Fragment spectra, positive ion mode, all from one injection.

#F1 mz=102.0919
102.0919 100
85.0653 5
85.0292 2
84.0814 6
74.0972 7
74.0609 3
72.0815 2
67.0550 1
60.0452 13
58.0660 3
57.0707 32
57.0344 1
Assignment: The ion is C5H12NO+. Estimated probability 1.00. Observed at 0.4 min.
Assigned peaks: 102.0919: C5H12NO+ (precursor); 85.0653: C5H9O+; 84.0814: C5H10N+; 74.0972: C4H12N+; 74.0609: C3H8NO+; 72.0815: C4H10N+; 67.0550: C5H7+; 60.0452: C2H6NO+; 58.0660: C3H8N+; 57.0707: C4H9+; 57.0344: C3H5O+

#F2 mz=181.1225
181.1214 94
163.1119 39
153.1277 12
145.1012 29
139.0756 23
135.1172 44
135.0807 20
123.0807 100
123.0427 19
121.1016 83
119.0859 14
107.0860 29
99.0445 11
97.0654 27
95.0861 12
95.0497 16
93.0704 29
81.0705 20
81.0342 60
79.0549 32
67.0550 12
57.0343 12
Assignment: Not annotated. Observed at 3.0 min.

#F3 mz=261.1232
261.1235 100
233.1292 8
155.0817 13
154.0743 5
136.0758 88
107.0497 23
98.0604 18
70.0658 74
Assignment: Putatively cyclo(tyrosyl-prolyl) (C14H16N2O3, [M+H]+): O=C1C(Cc2ccc(O)cc2)N=C(O)C2CCCN12. Class: Organic acids and derivatives > Carboxylic acids and derivatives. Observed at 1.7 min.
Assigned peaks: 261.1235: C14H17N2O3+ (precursor); 233.1292: C13H17N2O2+; 155.0817: C7H11N2O2+ from *C1N=C(O)C2CCCN2C1=O; 136.0758: C8H10NO+ tyrosine immonium; 107.0497: C7H7O+ hydroxybenzyl; 98.0604: C5H8NO+; 70.0658: C4H8N+ pyrrolinium (proline/pyrrolidine immonium)

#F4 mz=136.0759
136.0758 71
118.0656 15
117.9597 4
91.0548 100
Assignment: The ion is C8H10NO+. Likely class: Benzene and substituted derivatives. Estimated probability 1.00. Observed at 0.1 min.
Assigned peaks: 136.0758: C8H10NO+ (precursor); 118.0656: C8H8N+; 91.0548: C7H7+

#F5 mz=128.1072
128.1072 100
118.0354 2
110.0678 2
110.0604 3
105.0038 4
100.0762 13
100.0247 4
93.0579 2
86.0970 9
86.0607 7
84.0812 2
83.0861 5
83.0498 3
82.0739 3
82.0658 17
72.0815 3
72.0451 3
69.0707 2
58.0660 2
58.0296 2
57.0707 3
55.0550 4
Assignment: The ion is C7H14NO+. Estimated probability 0.99. Observed at 0.5 min.
Assigned peaks: 128.1072: C7H14NO+ (precursor); 100.0762: C5H10NO+; 86.0970: C5H12N+; 86.0607: C4H8NO+; 84.0812: C5H10N+; 83.0861: C6H11+; 83.0498: C5H7O+; 82.0658: C5H8N+; 72.0815: C4H10N+; 72.0451: C3H6NO+; 69.0707: C5H9+; 58.0660: C3H8N+; 58.0296: C2H4NO+; 57.0707: C4H9+; 55.0550: C4H7+

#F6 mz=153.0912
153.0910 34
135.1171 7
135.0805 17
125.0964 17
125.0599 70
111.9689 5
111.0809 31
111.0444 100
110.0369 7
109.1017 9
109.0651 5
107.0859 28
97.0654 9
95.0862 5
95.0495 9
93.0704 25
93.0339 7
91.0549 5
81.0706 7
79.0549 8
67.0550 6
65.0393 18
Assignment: The ion is C9H13O2+. Estimated probability 1.00. Observed at 0.3 min.
Assigned peaks: 153.0910: C9H13O2+ (precursor); 135.0805: C9H11O+; 125.0964: C8H13O+; 125.0599: C7H9O2+; 111.0809: C7H11O+; 111.0444: C6H7O2+; 109.1017: C8H13+; 109.0651: C7H9O+; 107.0859: C8H11+; 97.0654: C6H9O+; 95.0862: C7H11+; 95.0495: C6H7O+; 93.0704: C7H9+; 93.0339: C6H5O+; 91.0549: C7H7+; 81.0706: C6H9+; 79.0549: C6H7+; 67.0550: C5H7+; 65.0393: C5H5+

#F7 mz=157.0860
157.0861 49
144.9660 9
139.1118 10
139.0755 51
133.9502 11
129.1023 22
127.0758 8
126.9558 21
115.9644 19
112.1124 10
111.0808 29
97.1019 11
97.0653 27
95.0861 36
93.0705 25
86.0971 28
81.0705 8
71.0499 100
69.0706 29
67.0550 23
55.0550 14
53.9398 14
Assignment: Level 4: C8H13O3+. Observed at 0.1 min.
Assigned peaks: 157.0861: C8H13O3+ (precursor); 139.0755: C8H11O2+; 127.0758: C7H11O2+; 111.0808: C7H11O+; 97.0653: C6H9O+; 95.0861: C7H11+; 93.0705: C7H9+; 81.0705: C6H9+; 71.0499: C4H7O+; 69.0706: C5H9+; 67.0550: C5H7+; 55.0550: C4H7+

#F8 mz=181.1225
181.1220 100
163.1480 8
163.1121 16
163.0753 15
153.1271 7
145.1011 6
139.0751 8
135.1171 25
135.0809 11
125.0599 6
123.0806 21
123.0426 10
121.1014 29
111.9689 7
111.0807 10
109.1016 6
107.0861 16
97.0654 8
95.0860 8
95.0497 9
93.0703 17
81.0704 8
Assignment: The ion is C11H17O2+. Estimated probability 1.00. Observed at 0.4 min.
Assigned peaks: 181.1220: C11H17O2+ (precursor); 163.1121: C11H15O+; 153.1271: C10H17O+; 145.1011: C11H13+; 139.0751: C8H11O2+; 135.1171: C10H15+; 135.0809: C9H11O+; 125.0599: C7H9O2+; 123.0806: C8H11O+; 121.1014: C9H13+; 111.0807: C7H11O+; 109.1016: C8H13+; 107.0861: C8H11+; 97.0654: C6H9O+; 95.0860: C7H11+; 95.0497: C6H7O+; 93.0703: C7H9+; 81.0704: C6H9+

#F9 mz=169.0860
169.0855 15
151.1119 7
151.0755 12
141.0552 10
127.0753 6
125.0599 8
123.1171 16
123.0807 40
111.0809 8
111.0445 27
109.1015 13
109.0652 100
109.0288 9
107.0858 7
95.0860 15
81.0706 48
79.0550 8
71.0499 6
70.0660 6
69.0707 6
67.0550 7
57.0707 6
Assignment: Ion C9H13O3+, likely [M+H]+ of C9H12O3; structure open. Estimated probability 0.76. Observed at 0.1 min.
Assigned peaks: 169.0855: C9H13O3+ (precursor); 151.0755: C9H11O2+; 141.0552: C7H9O3+; 127.0753: C7H11O2+; 125.0599: C7H9O2+; 123.0807: C8H11O+; 111.0809: C7H11O+; 111.0445: C6H7O2+; 109.0652: C7H9O+; 109.0288: C6H5O2+; 107.0858: C8H11+; 95.0860: C7H11+; 81.0706: C6H9+; 79.0550: C6H7+; 71.0499: C4H7O+; 69.0707: C5H9+; 67.0550: C5H7+; 57.0707: C4H9+
Ranked candidates for C9H12O3 [M+H]+: 15% 3-methyl-2-(3-oxobutyl)-2H-furan-5-one, CC(=O)CCC1OC(=O)C=C1C; 8% CC(=O)CCC1=C(C)COC1=O (in silico); 5% 3,5-dimethyl-5-(2-oxopropyl)furan-2-one, CC(=O)CC1(C)C=C(C)C(=O)O1; 3% 2-(3-oxobutyl)cyclopentane-1,3-dione, CC(=O)CCC1C(=O)CCC1=O; 69% not listed

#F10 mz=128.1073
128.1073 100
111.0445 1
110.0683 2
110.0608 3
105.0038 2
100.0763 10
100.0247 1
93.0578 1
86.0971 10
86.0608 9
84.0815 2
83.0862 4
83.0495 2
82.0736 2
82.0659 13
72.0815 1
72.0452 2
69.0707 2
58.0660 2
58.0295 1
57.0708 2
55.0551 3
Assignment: The ion is C7H14NO+. Estimated probability 0.99. Observed at 0.1 min.
Assigned peaks: 128.1073: C7H14NO+ (precursor); 100.0763: C5H10NO+; 86.0971: C5H12N+; 86.0608: C4H8NO+; 84.0815: C5H10N+; 83.0862: C6H11+; 83.0495: C5H7O+; 82.0659: C5H8N+; 72.0815: C4H10N+; 72.0452: C3H6NO+; 69.0707: C5H9+; 58.0660: C3H8N+; 58.0295: C2H4NO+; 57.0708: C4H9+; 55.0551: C4H7+

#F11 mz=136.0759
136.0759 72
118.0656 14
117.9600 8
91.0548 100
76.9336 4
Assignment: The ion is C8H10NO+. Likely class: Benzene and substituted derivatives. Estimated probability 1.00. Observed at 0.4 min.
Assigned peaks: 136.0759: C8H10NO+ (precursor); 118.0656: C8H8N+; 91.0548: C7H7+

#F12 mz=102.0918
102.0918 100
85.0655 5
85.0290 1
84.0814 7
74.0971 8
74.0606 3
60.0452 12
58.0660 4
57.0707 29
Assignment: The ion is C5H12NO+. Estimated probability 1.00. Observed at 0.1 min.
Assigned peaks: 102.0918: C5H12NO+ (precursor); 85.0655: C5H9O+; 84.0814: C5H10N+; 74.0971: C4H12N+; 74.0606: C3H8NO+; 60.0452: C2H6NO+; 58.0660: C3H8N+; 57.0707: C4H9+

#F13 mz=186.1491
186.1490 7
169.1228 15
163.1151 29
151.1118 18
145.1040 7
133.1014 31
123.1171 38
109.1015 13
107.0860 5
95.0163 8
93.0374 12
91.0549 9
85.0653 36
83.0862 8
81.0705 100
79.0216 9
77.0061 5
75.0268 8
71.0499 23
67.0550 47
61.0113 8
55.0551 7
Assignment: The ion is C10H20NO2+. Estimated probability 1.00. Observed at 2.8 min.
Assigned peaks: 186.1490: C10H20NO2+ (precursor); 169.1228: C10H17O2+; 151.1118: C10H15O+; 133.1014: C10H13+; 123.1171: C9H15+; 109.1015: C8H13+; 107.0860: C8H11+; 91.0549: C7H7+; 85.0653: C5H9O+; 83.0862: C6H11+; 81.0705: C6H9+; 71.0499: C4H7O+; 67.0550: C5H7+; 55.0551: C4H7+

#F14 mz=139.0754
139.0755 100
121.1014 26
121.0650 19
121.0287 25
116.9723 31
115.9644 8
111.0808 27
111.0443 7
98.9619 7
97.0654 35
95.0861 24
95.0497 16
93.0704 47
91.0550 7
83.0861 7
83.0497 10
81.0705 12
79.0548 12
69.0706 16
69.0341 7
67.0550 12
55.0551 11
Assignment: The ion is C8H11O2+. Estimated probability 1.00. Observed at 0.3 min.
Assigned peaks: 139.0755: C8H11O2+ (precursor); 121.0650: C8H9O+; 111.0808: C7H11O+; 111.0443: C6H7O2+; 97.0654: C6H9O+; 95.0861: C7H11+; 95.0497: C6H7O+; 93.0704: C7H9+; 91.0550: C7H7+; 83.0861: C6H11+; 83.0497: C5H7O+; 81.0705: C6H9+; 79.0548: C6H7+; 69.0706: C5H9+; 69.0341: C4H5O+; 67.0550: C5H7+; 55.0551: C4H7+

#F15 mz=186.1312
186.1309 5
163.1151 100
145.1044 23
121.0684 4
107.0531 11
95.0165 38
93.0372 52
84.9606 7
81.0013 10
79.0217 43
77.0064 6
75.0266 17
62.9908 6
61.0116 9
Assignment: No annotation. Observed at 0.7 min.

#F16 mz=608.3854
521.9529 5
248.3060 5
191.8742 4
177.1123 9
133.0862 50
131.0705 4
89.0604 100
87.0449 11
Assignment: Best structure, with high confidence: HO-PEG13-OH, OCCOCCOCCOCCOCCOCCOCCOCCOCCOCCOCCOCCOCCO (C26H54O14, [M+NH4]+). Likely class: Organooxygen compounds. Estimated probability 0.97. Observed at 3.1 min.
Assigned peaks: 177.1123: C8H17O4+ from *CCOCCOCCOCCO; 133.0862: C6H13O3+ from *CCOCCOCCO; 131.0705: C6H11O3+; 89.0604: C4H9O2+ from *CCOCCO; 87.0449: C4H7O2+
Ranked candidates for C26H54O14 [M+NH4]+: 97% HO-PEG13-OH, OCCOCCOCCOCCOCCOCCOCCOCCOCCOCCOCCOCCOCCO; 3% not listed

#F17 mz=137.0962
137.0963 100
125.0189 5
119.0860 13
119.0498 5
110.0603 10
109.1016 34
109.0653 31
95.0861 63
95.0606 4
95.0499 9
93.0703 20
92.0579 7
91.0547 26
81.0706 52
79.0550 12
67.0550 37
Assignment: The ion is C9H13O+. Estimated probability 1.00. Observed at 2.7 min.
Assigned peaks: 137.0963: C9H13O+ (precursor); 119.0860: C9H11+; 109.1016: C8H13+; 109.0653: C7H9O+; 95.0861: C7H11+; 95.0499: C6H7O+; 93.0703: C7H9+; 91.0547: C7H7+; 81.0706: C6H9+; 79.0550: C6H7+; 67.0550: C5H7+

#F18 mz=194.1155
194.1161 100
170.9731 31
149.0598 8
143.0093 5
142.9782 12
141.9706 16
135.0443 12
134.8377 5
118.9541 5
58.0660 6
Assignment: Unassigned. Observed at 1.4 min.

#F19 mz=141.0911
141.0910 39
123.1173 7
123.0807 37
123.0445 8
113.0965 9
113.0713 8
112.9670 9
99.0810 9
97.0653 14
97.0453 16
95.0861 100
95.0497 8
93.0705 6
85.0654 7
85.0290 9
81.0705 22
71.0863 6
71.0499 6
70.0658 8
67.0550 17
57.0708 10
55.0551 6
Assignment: Ion C8H13O2+, likely [M+H]+ of C8H12O2; structure open. Estimated probability 0.79. Observed at 0.2 min.
Assigned peaks: 141.0910: C8H13O2+ (precursor); 123.0807: C8H11O+; 113.0965: C7H13O+; 99.0810: C6H11O+; 97.0653: C6H9O+; 95.0861: C7H11+; 95.0497: C6H7O+; 93.0705: C7H9+; 85.0654: C5H9O+; 85.0290: C4H5O2+; 81.0705: C6H9+; 71.0863: C5H11+; 71.0499: C4H7O+; 67.0550: C5H7+; 57.0708: C4H9+; 55.0551: C4H7+

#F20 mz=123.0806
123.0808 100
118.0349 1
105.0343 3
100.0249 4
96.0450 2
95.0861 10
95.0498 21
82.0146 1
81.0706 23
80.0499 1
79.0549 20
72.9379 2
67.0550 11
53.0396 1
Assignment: Ion C8H11O+, likely [M+H]+ of C8H10O; structure open. Estimated probability 0.97. Observed at 3.2 min.
Assigned peaks: 123.0808: C8H11O+ (precursor); 95.0861: C7H11+; 95.0498: C6H7O+; 81.0706: C6H9+; 79.0549: C6H7+; 67.0550: C5H7+; 53.0396: C4H5+
Ranked candidates for C8H10O [M+H]+: 14% 4-Ethylphenol, CCc1ccc(O)cc1; 7% 1-Phenylethanol, CC(O)c1ccccc1; 4% 2-Ethylphenol, CCc1ccccc1O; 3% 2-Methylbenzyl alcohol, Cc1ccccc1CO; 72% not listed

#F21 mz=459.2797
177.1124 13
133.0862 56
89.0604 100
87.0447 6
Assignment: Best structure, with high confidence: decaethylene glycol, OCCOCCOCCOCCOCCOCCOCCOCCOCCOCCO (C20H42O11, [M+H]+). Likely class: Organooxygen compounds. Estimated probability 0.92. Observed at 2.8 min.
Assigned peaks: 177.1124: C8H17O4+ from *CCOCCOCCOCCO; 133.0862: C6H13O3+ from *CCOCCOCCO; 89.0604: C4H9O2+ from *CCOCCO; 87.0447: C4H7O2+
Ranked candidates for C20H42O11 [M+H]+: 92% decaethylene glycol, OCCOCCOCCOCCOCCOCCOCCOCCOCCOCCO; 8% not listed

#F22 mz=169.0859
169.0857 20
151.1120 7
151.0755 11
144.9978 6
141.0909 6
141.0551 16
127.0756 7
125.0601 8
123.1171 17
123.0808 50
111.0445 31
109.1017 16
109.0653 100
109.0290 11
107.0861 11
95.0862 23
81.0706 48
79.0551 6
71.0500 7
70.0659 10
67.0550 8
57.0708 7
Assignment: Ion C9H13O3+, likely [M+H]+ of C9H12O3; structure open. Estimated probability 0.75. Observed at 0.4 min.
Assigned peaks: 169.0857: C9H13O3+ (precursor); 151.0755: C9H11O2+; 141.0909: C8H13O2+; 141.0551: C7H9O3+; 127.0756: C7H11O2+; 125.0601: C7H9O2+; 123.0808: C8H11O+; 111.0445: C6H7O2+; 109.0653: C7H9O+; 109.0290: C6H5O2+; 107.0861: C8H11+; 95.0862: C7H11+; 81.0706: C6H9+; 79.0551: C6H7+; 71.0500: C4H7O+; 67.0550: C5H7+; 57.0708: C4H9+
Ranked candidates for C9H12O3 [M+H]+: 15% 3-methyl-2-(3-oxobutyl)-2H-furan-5-one, CC(=O)CCC1OC(=O)C=C1C; 8% CC(=O)CCC1=C(C)COC1=O (in silico); 5% 3,5-dimethyl-5-(2-oxopropyl)furan-2-one, CC(=O)CC1(C)C=C(C)C(=O)O1; 3% 2-(3-oxobutyl)cyclopentane-1,3-dione, CC(=O)CCC1C(=O)CCC1=O; 69% not listed

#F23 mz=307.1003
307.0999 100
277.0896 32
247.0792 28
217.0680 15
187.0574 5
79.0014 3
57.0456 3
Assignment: Ion C10H20NaO9+, likely [M+Na]+ of C10H20O9; structure open. Estimated probability 0.93. Observed at 2.8 min.
Assigned peaks: 307.0999: C10H20NaO9+ (precursor); 277.0896: C9H18NaO8+; 247.0792: C8H16NaO7+

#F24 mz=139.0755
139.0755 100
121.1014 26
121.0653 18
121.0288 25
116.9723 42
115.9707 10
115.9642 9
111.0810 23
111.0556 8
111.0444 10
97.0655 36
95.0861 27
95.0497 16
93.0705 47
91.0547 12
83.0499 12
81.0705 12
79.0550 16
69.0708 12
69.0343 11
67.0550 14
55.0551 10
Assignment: The ion is C8H11O2+. Estimated probability 1.00. Observed at 0.7 min.
Assigned peaks: 139.0755: C8H11O2+ (precursor); 121.0653: C8H9O+; 111.0810: C7H11O+; 111.0444: C6H7O2+; 97.0655: C6H9O+; 95.0861: C7H11+; 95.0497: C6H7O+; 93.0705: C7H9+; 91.0547: C7H7+; 83.0499: C5H7O+; 81.0705: C6H9+; 79.0550: C6H7+; 69.0708: C5H9+; 69.0343: C4H5O+; 67.0550: C5H7+; 55.0551: C4H7+

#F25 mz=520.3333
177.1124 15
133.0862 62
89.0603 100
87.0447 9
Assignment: Level 2: undecaethylene glycol | C22H46O12 | [M+NH4]+ | OCCOCCOCCOCCOCCOCCOCCOCCOCCOCCOCCO. Compound class: Organooxygen compounds. Observed at 2.9 min.
Assigned peaks: 177.1124: C8H17O4+ from *CCOCCOCCOCCO; 133.0862: C6H13O3+ from *CCOCCOCCO; 89.0603: C4H9O2+ from *CCOCCO; 87.0447: C4H7O2+

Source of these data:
Instrument: Q Exactive
Dose: 10 ug/ml
Project: samples run for paper
Repository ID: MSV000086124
